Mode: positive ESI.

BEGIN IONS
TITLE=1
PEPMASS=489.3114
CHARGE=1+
57.070 132 C4H9+
265.062 450 C13H14O4P+
266.065 32
320.221 35
321.124 699 C17H22O4P+
322.128 69
377.186 999 C21H30O4P+
378.190 126
392.065 47
433.249 272 C25H38O4P+ (C4H8 lost)
434.252 45
489.310 58 precursor
END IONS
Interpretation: Likely formula C29H45O4P ([M+H]+, ion C29H46O4P+). Likely class: Organic phosphoric acids and derivatives. Confidence 0.96. Retention 566 s.
Ranked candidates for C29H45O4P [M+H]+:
  bis(2,4-ditert-butylphenyl) methyl phosphate, COP(=O)(Oc1ccc(C(C)(C)C)cc1C(C)(C)C)Oc1ccc(C(C)(C)C)cc1C(C)(C)C, p=0.30
  Cc1cc(C(C)(C)C)c(OP(=O)(O)Oc2ccc(C(C)(C)C)cc2C(C)(C)C)c(C(C)(C)C)c1 (in silico), p=0.08
  none of these, p=0.62

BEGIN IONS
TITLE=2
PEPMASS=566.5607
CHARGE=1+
62.060 33
72.081 30
127.111 49 C8H15O+
184.169 999 C11H22NO+
185.173 49
201.163 45 C15H21+
308.294 35
309.298 42
366.372 72 C24H48NO+
566.560 697 precursor
END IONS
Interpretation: Likely formula C35H71N3O2 ([M+H]+, ion C35H72N3O2+). Likely class: Fatty Acyls. Confidence 0.87. Retention 567 s.
Ranked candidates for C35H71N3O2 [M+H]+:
  CCCCCCCCCCCCCCCCCCCC(=O)NCCCCNCCCNC(=O)CCCCCCC (in silico), p=0.14
  none of these, p=0.86

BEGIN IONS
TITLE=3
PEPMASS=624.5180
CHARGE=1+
67.054 496 C5H7+
69.070 233 C5H9+
81.070 820 C6H9+
83.085 156 C6H11+
95.085 746 C7H11+
97.101 116 C7H13+
107.085 160 C8H11+
109.101 543 C8H13+
119.085 119 C9H11+
121.101 135
123.116 362 C9H15+
133.101 141 C10H13+
135.116 130 C10H15+
137.132 240 C10H17+
198.112 901 C10H16NO3+
261.221 121 C18H29O+
279.231 999 C18H31O2+
311.257 208 C19H35O3+
END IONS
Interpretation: Best ion formula, uncertain: C37H70NO6+. Another ion of the same compound would help confirm this. Confidence 0.54. Retention 568 s.

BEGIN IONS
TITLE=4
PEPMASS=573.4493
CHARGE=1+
67.054 424 C5H7+
71.085 150 C5H11+
81.070 662 C6H9+
93.070 154 C7H9+
95.085 578 C7H11+
99.080 183 C6H11O+
107.085 134 C8H11+
109.101 380 C8H13+
121.101 129
123.117 253 C9H15+
135.116 151 C10H15+
151.111 167 C10H15O+
161.132 166 C12H17+
179.143 218 C12H19O+
270.278 151
277.215 999 C18H29O2+
279.231 179 C18H31O2+
295.226 253 C18H31O3+
END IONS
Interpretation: Best ion formula, uncertain: C36H61O5+. Confidence 0.55. Retention 568 s.

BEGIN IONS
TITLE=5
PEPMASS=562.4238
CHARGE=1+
57.070 113 C4H9+
69.070 532 C5H9+
81.070 121 C6H9+
83.085 191 C6H11+
95.085 104 C7H11+
157.101 267 C12H13+
159.116 94 C12H15+
168.101 999 C9H14NO2+
197.132 106 C15H17+
209.131 99 C16H17+
251.179 154 C19H23+
253.194 170 C19H25+
377.319 232 C28H41+
395.329 197 C28H43O+
420.288 161 C28H38NO2+
438.299 135 C28H40NO3+
544.414 271 C37H54NO2+ (H2O lost)
562.424 270 precursor
END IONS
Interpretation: Precursor ion composition C37H56NO3+; no structure assigned. Retention 568 s.

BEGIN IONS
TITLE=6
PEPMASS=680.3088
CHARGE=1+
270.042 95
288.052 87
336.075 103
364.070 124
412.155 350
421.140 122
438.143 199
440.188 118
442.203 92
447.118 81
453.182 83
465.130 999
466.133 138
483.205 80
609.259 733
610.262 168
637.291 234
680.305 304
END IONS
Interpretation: Not annotated. Retention 571 s.

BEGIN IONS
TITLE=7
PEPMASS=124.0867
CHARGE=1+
56.050 10 C3H6N+ (C3H4N2 lost)
80.049 21 C5H6N+ (CH4N2 lost)
81.045 29 C4H5N2+ (C2H5N lost)
81.070 23
82.065 14 C5H8N+ (CH2N2 lost)
83.060 76 C4H7N2+ (C2H3N lost)
84.044 11
96.044 44
97.028 9
97.076 14 C5H9N2+ (HCN lost)
107.060 29 C6H7N2+ (NH3 lost)
124.087 999 precursor
END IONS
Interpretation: Composition C6H10N3+; not identified further. Likely class: Diazines. Confidence 1.00. Retention 572 s.

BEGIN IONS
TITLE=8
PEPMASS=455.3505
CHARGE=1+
55.054 60 C4H7+
69.070 63 C5H9+
81.070 51 C6H9+
85.065 999 C5H9O+
95.085 35
113.059 99 C6H9O2+
155.143 144 C10H19O+
173.096 36
244.263 31
423.325 40
455.350 242 precursor
END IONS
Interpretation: Composition C30H47O3+; not identified further. Confidence 0.99. Retention 572 s.

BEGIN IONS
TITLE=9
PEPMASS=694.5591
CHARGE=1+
57.070 311 C4H9+
67.054 745 C5H7+
69.070 900 C5H9+
74.096 345 C4H12N+
81.070 999 C6H9+
83.085 558 C6H11+
93.070 367 C7H9+
95.085 635 C7H11+
107.086 266 C8H11+
109.101 568 C8H13+
119.085 296 C9H11+
121.101 250
123.117 294 C9H15+
159.117 261 C12H15+
253.194 338 C19H25+
275.200 257 C18H27O2+
337.272 572 C21H37O3+
531.405 345
END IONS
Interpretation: Ion C41H76NO7+; neutral C41H75NO7, RDBE 5; structure open. Retention 575 s.

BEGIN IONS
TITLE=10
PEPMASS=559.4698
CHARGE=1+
55.054 246 C4H7+
67.054 558 C5H7+
69.070 547 C5H9+
81.070 921 C6H9+
83.085 454 C6H11+
87.044 359 C4H7O2+
93.070 369 C7H9+
95.085 999 C7H11+
97.101 339 C7H13+
107.085 307 C8H11+
109.101 649 C8H13+
119.085 266 C9H11+
121.101 426
123.117 355 C9H15+
135.117 326 C10H15+
279.231 244 C18H31O2+
541.460 336 C36H61O3+ (H2O lost)
559.473 958 precursor
END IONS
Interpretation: Best ion formula, uncertain: C36H63O4+. Confidence 0.82. Retention 576 s.

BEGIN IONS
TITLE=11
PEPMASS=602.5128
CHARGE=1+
62.060 308 C2H8NO+
67.054 40 C5H7+
69.070 39
81.070 64 C6H9+
95.085 69 C7H11+
109.101 38
306.278 999 C20H36NO+
307.283 100
324.289 193 C20H38NO2+
END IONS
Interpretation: Best ion formula, uncertain: C38H68NO4+. Confidence 0.85. Retention 579 s.

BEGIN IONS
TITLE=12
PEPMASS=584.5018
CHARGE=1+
62.060 559 C2H8NO+
67.054 63 C5H7+
69.070 64 C5H9+
81.070 102 C6H9+
83.085 41 C6H11+
93.070 52 C7H9+
95.085 104 C7H11+
107.085 46 C8H11+
109.101 61 C8H13+
121.101 49
261.221 45 C18H29O+
304.263 242 C20H34NO+
306.278 999 C20H36NO+
307.283 93
322.273 67 C20H36NO2+
324.289 187 C20H38NO2+
566.491 50 C38H64NO2+ (H2O lost)
584.502 513 precursor
END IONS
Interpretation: Likely formula C38H65NO3 ([M+H]+, ion C38H66NO3+). Confidence 0.71. Retention 581 s.
Ranked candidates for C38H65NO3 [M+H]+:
  CCC=CCC=CCC=CCCCCCCCC(=O)OCCNC(=O)CCCCCCCC=CCC=CCCCCC (in silico), p=0.10
  CCC=CCC=CCC=CCCCCCCCC(=O)N(CCO)C(=O)CCCCCCCC=CCC=CCCCCC (in silico), p=0.05
  none of these, p=0.85

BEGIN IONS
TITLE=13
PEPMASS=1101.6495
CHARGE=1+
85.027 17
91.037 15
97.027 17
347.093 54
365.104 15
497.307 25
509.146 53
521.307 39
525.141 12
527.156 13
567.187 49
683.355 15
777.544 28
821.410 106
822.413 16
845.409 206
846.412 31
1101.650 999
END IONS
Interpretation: Unknown. Retention 582 s.

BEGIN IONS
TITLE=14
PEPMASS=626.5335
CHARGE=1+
67.054 548 C5H7+
69.070 298 C5H9+
81.070 999 C6H9+
83.085 286 C6H11+
93.069 237 C7H9+
95.085 938 C7H11+
97.101 221 C7H13+
107.085 258 C8H11+
109.101 713 C8H13+
119.085 239 C9H11+
121.101 293
123.117 475 C9H15+
135.116 248 C10H15+
137.132 207 C10H17+
147.116 259 C11H15+
261.221 244 C18H29O+
279.231 794 C18H31O2+
541.461 214 C36H61O3+ (CH11NO3 lost)
END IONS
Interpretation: Likely formula C37H68O6 ([M+NH4]+, ion C37H72NO6+). Confidence 0.98. Retention 586 s.

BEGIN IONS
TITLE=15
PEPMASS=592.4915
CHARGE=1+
62.060 328
67.054 656 C5H7+
81.070 979 C6H9+
83.085 176 C6H11+
93.070 173 C7H9+
95.085 999 C7H11+
109.101 621 C8H13+
121.101 196
123.116 368 C9H15+
135.117 198 C10H15+
137.132 207 C10H17+
261.221 173 C18H29O+
277.215 169 C18H29O2+
279.231 749 C18H31O2+
306.278 246 C20H36NO+
307.282 324
308.294 287 C20H38NO+
309.297 294
END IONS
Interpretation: Composition C36H66NO5+; not identified further. Confidence 0.96. Retention 588 s.

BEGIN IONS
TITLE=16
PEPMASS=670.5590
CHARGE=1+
57.070 228 C4H9+
67.054 260 C5H7+
69.070 253 C5H9+
71.085 246 C5H11+
81.070 492 C6H9+
83.085 293 C6H11+
85.101 117 C6H13+
93.070 117 C7H9+
95.085 500 C7H11+
97.101 230 C7H13+
107.085 127 C8H11+
109.101 334 C8H13+
119.085 999 C9H11+
123.116 176 C9H15+
239.236 122 C16H31O+
337.273 636 C21H37O3+
355.283 292 C21H39O4+
617.511 230 C39H69O5+ (2 H2O + NH3 lost)
END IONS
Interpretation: Composition C39H76NO7+; not identified further. Confidence 0.99. Retention 588 s.

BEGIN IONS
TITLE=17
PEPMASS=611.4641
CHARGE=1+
81.070 918 C6H9+
93.070 311 C7H9+
95.085 956 C7H11+
107.085 610 C8H11+
109.101 768 C8H13+
119.085 331 C9H11+
121.101 606
123.044 999 C7H7O2+
135.116 507 C10H15+
191.179 465 C14H23+
203.106 244 C13H15O2+
221.116 330 C13H17O3+
295.205 267 C21H27O+
313.215 386 C21H29O2+
331.226 415 C21H31O3+
349.236 564 C21H33O4+
471.418 271 C32H55O2+
611.464 399 precursor
END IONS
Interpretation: Best ion formula, uncertain: C39H63O5+. Another ion of the same compound would help confirm this. Confidence 0.82. Retention 589 s.

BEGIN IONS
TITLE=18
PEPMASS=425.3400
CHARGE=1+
55.054 125 C4H7+
57.070 156 C4H9+
69.070 999 C5H9+
81.070 87 C6H9+
83.085 266 C6H11+
85.065 929 C5H9O+
95.085 82 C7H11+
97.064 81 C6H9O+
107.085 94 C8H11+
113.059 475 C6H9O2+
125.132 76 C9H17+
161.096 95 C11H13O+
173.096 264 C12H13O+
187.111 101 C13H15O+
269.189 93 C19H25O+
301.215 400 C20H29O2+
407.329 83 C29H43O+ (H2O lost)
425.340 749 precursor
END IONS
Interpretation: Likely formula C29H44O2 ([M+H]+, ion C29H45O2+). Likely class: Steroids and steroid derivatives. Confidence 0.81. Retention 591 s.

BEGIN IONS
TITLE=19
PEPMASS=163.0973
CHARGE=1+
54.034 426 C3H4N+
81.045 559 C4H5N2+ (C4H6N2 lost)
82.052 513
95.060 60 C5H7N2+ (C3H4N2 lost)
107.085 54
117.070 33
121.064 97 C6H7N3+•
121.076 40 C7H9N2+ (CH2N2 lost)
122.071 832 C6H8N3+ (C2H3N lost)
123.055 47
123.079 468 C6H9N3+•
135.080 38
135.104 38
136.086 250 C7H10N3+ (HCN lost)
140.081 252
145.064 56
163.097 999 precursor
END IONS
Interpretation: Composition C8H11N4+; not identified further. Confidence 1.00. Retention 595 s.

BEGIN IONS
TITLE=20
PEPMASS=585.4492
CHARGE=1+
67.054 106 C5H7+
95.049 139 C6H7O+
105.070 100 C8H9+
107.085 124 C8H11+
109.101 999 C8H13+
119.085 156 C9H11+
123.044 132 C7H7O2+
133.101 129 C10H13+
141.054 148 C7H9O3+
145.101 156 C11H13+
147.116 215 C11H15+
187.148 147 C14H19+
189.163 202 C14H21+
247.132 148 C15H19O3+
273.148 112 C17H21O3+
293.189 123 C21H25O+
311.200 249 C21H27O2+
329.210 699 C21H29O3+
END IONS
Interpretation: Best ion formula, uncertain: C37H61O5+. Confidence 0.81. Retention 596 s.

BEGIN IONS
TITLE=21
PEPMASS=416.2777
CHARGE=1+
58.065 578 C3H8N+
119.085 195 C9H11+
134.096 513 C9H12N+
143.081 219
151.075 500 C9H11O2+
153.054 222 C8H9O3+
156.102 271 C8H14NO2+
159.116 149 C12H15+
161.132 158 C12H17+
168.101 239 C9H14NO2+
200.091 970 C9H14NO4+
214.107 173 C10H16NO4+
312.170 180 C20H24O3+•
326.210 188 C21H28NO2+ (C4H10O2 lost)
344.221 182 C21H30NO3+ (C4H8O lost)
380.258 201 C25H34NO2+ (2 H2O lost)
398.269 999 C25H36NO3+ (H2O lost)
399.273 160
END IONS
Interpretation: Likely formula C25H37NO4 ([M+H]+, ion C25H38NO4+). Confidence 0.95. Retention 597 s.
Ranked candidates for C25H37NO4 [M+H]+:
  CC1CC(C)C2C(C=CC(C3(C)OC3C)C2C(=O)C2=C(O)C(C(C)C)N(C)C2=O)C1, p=0.27
  none of these, p=0.73

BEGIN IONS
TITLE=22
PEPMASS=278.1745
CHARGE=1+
67.054 127 C5H7+
69.070 60 C5H9+
79.054 58 C6H7+
81.070 188 C6H9+
93.070 133 C7H9+
95.085 175 C7H11+
97.101 40 C7H13+
107.085 80 C8H11+
109.101 104 C8H13+
121.101 82
123.116 68 C9H15+
135.117 76 C10H15+
140.034 249 C6H6NO3+
154.049 81 C7H8NO3+
182.081 36 C9H12NO3+ (C7H12 lost)
208.096 49 C11H14NO3+ (C5H10 lost)
219.056 42
278.174 999 precursor
END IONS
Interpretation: Likely formula C16H23NO3 ([M+H]+, ion C16H24NO3+). Confidence 0.98. Retention 599 s.
Ranked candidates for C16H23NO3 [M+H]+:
  Cordypyridone B, C=CC1(C)CC(C)CC(C)C1c1c(O)ccn(O)c1=O, p=0.18
  CC1CC(C)C2c3c(ccn(O)c3=O)OC(C)C2(C)C1, p=0.08
  Asperpyridone A, COn1ccc2c(c1=O)C1C(C)CC(C)CC1C(C)O2, p=0.04
  Hypocrellutin A, CC1CC(C)C2c3c(ccn(O)c3=O)OC(C)(C1)C2C, p=0.04
  Methyl pyridoxatin, C=CC1CC(C)CC(C)C1c1c(O)ccn(OC)c1=O, p=0.03
  none of these, p=0.63

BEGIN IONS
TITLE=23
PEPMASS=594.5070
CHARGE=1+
67.054 551 C5H7+
69.070 313 C5H9+
81.070 999 C6H9+
83.085 313 C6H11+
93.070 164 C7H9+
95.085 909 C7H11+
97.101 252 C7H13+
107.085 172 C8H11+
109.101 601 C8H13+
121.101 231
123.116 437 C9H15+
133.101 184 C10H13+
135.116 179 C10H15+
137.132 153 C10H17+
147.117 155 C11H15+
161.132 157 C12H17+
194.117 228 C11H16NO2+
279.231 428 C18H31O2+
END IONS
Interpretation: Best ion formula, uncertain: C36H68NO5+. Confidence 0.88. Retention 599 s.

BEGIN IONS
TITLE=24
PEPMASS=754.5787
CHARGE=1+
67.054 113 C5H7+
69.070 217 C5H9+
79.054 111 C6H7+
81.070 209 C6H9+
83.085 163 C6H11+
95.085 207 C7H11+
97.101 142 C7H13+
105.070 126 C8H9+
109.101 129 C8H13+
119.085 101 C9H11+
133.101 126 C10H13+
147.116 111 C11H15+
259.241 156 C19H31+
276.268 999 C19H34N+
280.263 439 C18H34NO+
510.502 113 C36H64N+
538.497 192
556.507 178 C37H66NO2+
END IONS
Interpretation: Likely formula C43H79NO9 ([M+H]+, ion C43H80NO9+). Confidence 0.91. Retention 600 s.

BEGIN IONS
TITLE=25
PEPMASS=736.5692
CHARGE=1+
67.054 87 C5H7+
69.070 167 C5H9+
81.070 168 C6H9+
83.085 128 C6H11+
95.085 170 C7H11+
97.101 101 C7H13+
105.070 95 C8H9+
109.101 99 C8H13+
133.101 105 C10H13+
259.241 158 C19H31+
276.268 999 C19H34N+
277.273 102
280.263 359 C18H34NO+
294.278 86 C19H36NO+
376.320 92 C24H42NO2+
510.502 108 C36H64N+
538.497 288 C37H64NO+
556.506 197 C37H66NO2+
END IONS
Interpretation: Likely formula C43H77NO8 ([M+H]+, ion C43H78NO8+). Confidence 0.94. Retention 600 s.

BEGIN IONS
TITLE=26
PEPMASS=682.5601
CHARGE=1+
67.054 567 C5H7+
69.070 272 C5H9+
71.049 195 C4H7O+
81.070 811 C6H9+
83.085 340 C6H11+
93.070 261 C7H9+
95.085 757 C7H11+
107.085 215 C8H11+
109.101 428 C8H13+
121.101 241
123.116 213 C9H15+
135.117 216 C10H15+
261.221 237 C18H29O+
279.231 354 C18H31O2+
337.273 999 C21H37O3+
353.267 408 C21H37O4+
615.496 697 C39H67O5+ (CH9NO2 lost)
616.500 173
END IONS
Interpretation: Likely formula C40H72O7 ([M+NH4]+, ion C40H76NO7+). Confidence 0.98. Retention 601 s.

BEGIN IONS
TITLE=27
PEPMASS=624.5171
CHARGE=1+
67.054 493 C5H7+
69.070 269 C5H9+
81.070 822 C6H9+
93.070 342 C7H9+
95.085 870 C7H11+
107.085 343 C8H11+
109.101 652 C8H13+
121.101 485
123.116 367 C9H15+
133.101 295 C10H13+
135.116 437 C10H15+
147.116 259 C11H15+
149.132 312 C11H17+
161.132 269 C12H17+
261.221 743 C18H29O+
279.231 999 C18H31O2+
539.445 480 C36H59O3+ (CH11NO3 lost)
557.454 942 C36H61O4+ (CH9NO2 lost)
END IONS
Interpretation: Likely formula C37H66O6 ([M+NH4]+, ion C37H70NO6+). Confidence 0.92. Retention 601 s.

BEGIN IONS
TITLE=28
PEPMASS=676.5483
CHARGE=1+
67.054 210 C5H7+
69.070 130 C5H9+
81.070 292 C6H9+
83.085 126 C6H11+
93.070 198 C7H9+
95.085 201 C7H11+
107.085 125 C8H11+
109.101 157 C8H13+
121.101 136
135.116 133 C10H15+
151.112 193 C10H15O+
161.132 153 C12H17+
179.142 198 C12H19O+
277.215 906 C18H29O2+
337.272 516 C21H37O3+
351.252 383 C21H35O4+
613.480 999 C39H65O5+ (C2H9NO lost)
614.483 247
END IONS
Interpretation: Formula only (level 4): ion C41H74NO6+; adduct uncertain. Retention 602 s.

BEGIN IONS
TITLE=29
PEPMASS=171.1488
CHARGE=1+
55.054 30
72.044 417 C3H6NO+ (C6H13N lost)
83.085 98 C6H11+ (C3H8N2O lost)
89.071 757 C3H9N2O+ (C6H10 lost)
100.112 132 C6H14N+ (C3H5NO lost)
171.149 999 precursor
END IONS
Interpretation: Likely formula C9H18N2O ([M+H]+, ion C9H19N2O+). Confidence 0.89. Retention 602 s.
Ranked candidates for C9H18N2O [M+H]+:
  3-Cyclohexyl-1,1-dimethylurea, CN(C)C(=O)NC1CCCCC1, p=0.28
  none of these, p=0.72

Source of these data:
Species: Alternaria
Mass spectrometer: Q Exactive
Study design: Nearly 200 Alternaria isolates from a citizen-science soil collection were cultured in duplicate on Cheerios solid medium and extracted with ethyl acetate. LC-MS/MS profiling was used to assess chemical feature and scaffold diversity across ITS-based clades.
Run details: material: fungal culture extract; method: C18 reverse phase, positive ESI, Q Exactive; extract: ethyl acetate; time: 3 weeks
Data set: Chemical and Genetic Fungal Diversity
Keywords: LCMS, ALTERNARIA
MassIVE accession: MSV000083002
